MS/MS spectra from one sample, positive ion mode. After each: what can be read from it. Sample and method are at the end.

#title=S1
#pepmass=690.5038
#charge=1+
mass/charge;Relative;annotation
184.074;999;C5H15NO4P+
678.505;188;
690.501;260;
[M+H]+ of PC 29:1, C37H72NO8P (rule-based lipid annotation). Elutes at 2.1 min.

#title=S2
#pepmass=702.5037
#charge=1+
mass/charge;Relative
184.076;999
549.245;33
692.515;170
Fragments are those of a phosphatidylcholine. Mass fits PC 30:2, C38H72NO8P, as [M+H]+. Only the total of carbons and double bonds is known. Elutes at 2.1 min.

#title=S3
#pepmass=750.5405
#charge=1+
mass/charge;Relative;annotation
79.056;30;
81.072;45;C6H9+
91.056;30;
95.085;30;
105.070;30;
117.072;30;
121.099;30;
131.087;45;C10H11+
133.099;30;
145.099;30;
146.982;30;
155.011;30;
161.136;45;
184.076;342;
199.146;30;
201.162;30;
285.213;30;
294.319;45;C20H40N+
307.304;61;C21H39O+
359.255;999;
361.274;61;C23H37O3+
364.259;45;
387.285;160;
390.266;30;
392.284;335;C23H38NO4+
482.278;30;
507.276;30;
609.503;170;C37H70O4P+ (loss of C6H7NO3)
691.406;61;
718.530;382;C42H73NO6P+ (loss of CH4O)
732.534;30;
The ion is C43H77NO7P+. Estimated probability 0.99. Elutes at 2.1 min.

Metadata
Source: Haliotis discus hannai
Mass spectrometer: ABI Sciex 5600 TripleTOF
Acclimation: 30 °C for 62 days
Method: positive ion mode, HILIC
Material: hepatopancreas
Treatment: 31 °C acute heat for 3 hours
This injection: heat exposure: group H exposure to 31°C for 3hours; chromatography: HILIC; Acquity UPLC BEH Amide (100 x 2.1mm, 1.7µm)
Study: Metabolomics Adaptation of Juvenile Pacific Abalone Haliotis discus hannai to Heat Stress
